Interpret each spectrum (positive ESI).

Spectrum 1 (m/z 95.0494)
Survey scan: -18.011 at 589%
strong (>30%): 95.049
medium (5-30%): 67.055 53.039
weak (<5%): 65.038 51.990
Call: Ion formula C6H7O+; adduct and structure open. It comes off at 789 s. Energy setting: 30.
Annotated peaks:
53.039 = C4H5+ loss of C2H2O
65.038 = C5H5+ loss of CH2O
67.055 = C5H7+ loss of CO
95.049 = precursor
Structure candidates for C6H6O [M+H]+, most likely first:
hex-4-en-2-ynal, CC=CC#CC=O 0.07
4-methylpent-4-en-2-ynal, C=C(C)C#CC=O 0.06
not listed 0.87

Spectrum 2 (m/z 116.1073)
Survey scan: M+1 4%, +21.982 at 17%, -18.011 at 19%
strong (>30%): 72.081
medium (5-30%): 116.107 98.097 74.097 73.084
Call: Ion formula C6H14NO+; adduct and structure open. It comes off at 789 s. Energy setting: 30.
Annotated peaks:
72.081 = C4H10N+ loss of C2H4O
74.097 = C4H12N+ loss of C2H2O
98.097 = C6H12N+ loss of H2O
116.107 = precursor

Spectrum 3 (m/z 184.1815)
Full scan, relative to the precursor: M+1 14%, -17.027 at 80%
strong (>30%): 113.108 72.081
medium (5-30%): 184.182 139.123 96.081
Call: Ion formula C10H22N3+; adduct and structure open. It comes off at 790 s. Energy setting: 30.
Annotated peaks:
72.081 = C4H10N+
96.081 = C6H10N+ loss of C4H12N2
113.108 = C6H13N2+ loss of C4H9N
139.123 = C8H15N2+ loss of C2H7N
184.182 = precursor

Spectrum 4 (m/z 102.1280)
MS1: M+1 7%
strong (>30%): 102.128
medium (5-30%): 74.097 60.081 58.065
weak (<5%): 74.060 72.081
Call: Ion formula C6H16N+; adduct and structure open. It comes off at 790 s. Energy setting: 30.
Annotated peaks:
58.065 = C3H8N+ loss of C3H8
60.081 = C3H10N+ loss of C3H6
72.081 = C4H10N+ loss of C2H6
74.097 = C4H12N+ loss of C2H4
102.128 = precursor

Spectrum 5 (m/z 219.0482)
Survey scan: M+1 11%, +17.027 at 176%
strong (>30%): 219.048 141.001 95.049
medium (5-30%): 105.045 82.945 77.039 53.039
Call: C12H11O2S+; most likely C12H10O2S as [M+H]+. No structure assigned. Likely class: Benzene and substituted derivatives. It comes off at 791 s. Energy setting: 30.
Annotated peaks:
53.039 = C4H5+
77.039 = C6H5+
95.049 = C6H7O+
141.001 = C6H5O2S+ loss of C6H6
219.048 = precursor
Structure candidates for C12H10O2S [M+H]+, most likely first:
Diphenylsulfone, O=S(=O)(c1ccccc1)c1ccccc1 0.47
not listed 0.53

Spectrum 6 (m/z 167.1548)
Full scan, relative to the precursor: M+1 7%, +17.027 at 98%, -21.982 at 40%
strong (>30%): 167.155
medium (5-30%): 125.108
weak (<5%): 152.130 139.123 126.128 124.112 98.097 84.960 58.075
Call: Ion formula C10H19N2+; adduct and structure open. It comes off at 791 s. Energy setting: 30.
Annotated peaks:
98.097 = C6H12N+ loss of C4H7N
124.112 = C8H14N+ loss of C2H5N
125.108 = C7H13N2+ loss of C3H6
126.128 = C8H16N+ loss of C2H3N
139.123 = C8H15N2+ loss of C2H4
167.155 = precursor

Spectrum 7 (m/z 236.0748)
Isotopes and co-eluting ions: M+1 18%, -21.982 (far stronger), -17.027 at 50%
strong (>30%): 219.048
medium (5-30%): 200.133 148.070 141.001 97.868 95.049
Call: C12H10O2S, seen as [M+NH4]+; assigned to Diphenylsulfone, O=S(=O)(c1ccccc1)c1ccccc1. It comes off at 791 s. Energy setting: 30.
Annotated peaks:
95.049 = C6H7O+
141.001 = C6H5O2S+ (piece *S(=O)(=O)c1ccccc1)
219.048 = C12H11O2S+ loss of NH3
Structure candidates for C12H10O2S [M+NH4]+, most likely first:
Diphenylsulfone, O=S(=O)(c1ccccc1)c1ccccc1 0.95
not listed 0.05

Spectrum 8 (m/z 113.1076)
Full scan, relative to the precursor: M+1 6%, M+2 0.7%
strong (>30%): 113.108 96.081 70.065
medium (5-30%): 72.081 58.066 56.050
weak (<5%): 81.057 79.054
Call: Ion formula C6H13N2+; adduct and structure open. It comes off at 792 s. Energy setting: 30.
Annotated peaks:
56.050 = C3H6N+ loss of C3H7N
58.066 = C3H8N+ loss of C3H5N
70.065 = C4H8N+ loss of C2H5N
72.081 = C4H10N+ loss of C2H3N
96.081 = C6H10N+ loss of NH3
113.108 = precursor

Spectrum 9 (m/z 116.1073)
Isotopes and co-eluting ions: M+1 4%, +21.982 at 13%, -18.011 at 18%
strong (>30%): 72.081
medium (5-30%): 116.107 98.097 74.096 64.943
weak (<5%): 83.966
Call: Ion formula C6H14NO+; adduct and structure open. It comes off at 793 s. Energy setting: 30.
Annotated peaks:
72.081 = C4H10N+ loss of C2H4O
74.096 = C4H12N+ loss of C2H2O
98.097 = C6H12N+ loss of H2O
116.107 = precursor

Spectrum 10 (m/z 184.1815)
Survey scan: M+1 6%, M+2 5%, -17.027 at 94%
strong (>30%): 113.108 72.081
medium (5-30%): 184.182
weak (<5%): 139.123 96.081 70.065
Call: Ion formula C10H22N3+; adduct and structure open. It comes off at 793 s. Energy setting: 30.
Annotated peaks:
72.081 = C4H10N+
113.108 = C6H13N2+ loss of C4H9N
139.123 = C8H15N2+ loss of C2H7N
184.182 = precursor

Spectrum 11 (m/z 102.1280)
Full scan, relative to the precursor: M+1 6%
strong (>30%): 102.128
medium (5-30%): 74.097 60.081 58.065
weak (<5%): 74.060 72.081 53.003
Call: Ion formula C6H16N+; adduct and structure open. Likely class: Organonitrogen compounds. It comes off at 793 s. Energy setting: 30.
Annotated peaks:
58.065 = C3H8N+ loss of C3H8
60.081 = C3H10N+ loss of C3H6
72.081 = C4H10N+ loss of C2H6
74.097 = C4H12N+ loss of C2H4
102.128 = precursor

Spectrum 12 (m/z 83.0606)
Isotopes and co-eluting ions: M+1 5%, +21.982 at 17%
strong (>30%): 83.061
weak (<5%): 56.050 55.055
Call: C4H7N2+; most likely C4H6N2 as [M+H]+. No structure assigned. It comes off at 793 s. Energy setting: 30.
Annotated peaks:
56.050 = C3H6N+ loss of HCN
83.061 = precursor
Structure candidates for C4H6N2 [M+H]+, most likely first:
Fomepizole, Cc1cn[nH]c1 0.35
4-methylimidazole, Cc1cnc[nH]1 0.05
N-methylpyrazole, Cn1cccn1 0.04
5-methyl-1H-pyrazole, Cc1ccn[nH]1 0.03
1-Methylimidazole, Cn1ccnc1 0.03
not listed 0.50

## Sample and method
Sample origin: Homo sapiens
Acquired on: Thermo Q Exactive Plus Orbitrap
Sample: material: jejunum lumen supernatant; time: time point 9; method: HILIC, positive mode; factor: Time point 9
Title: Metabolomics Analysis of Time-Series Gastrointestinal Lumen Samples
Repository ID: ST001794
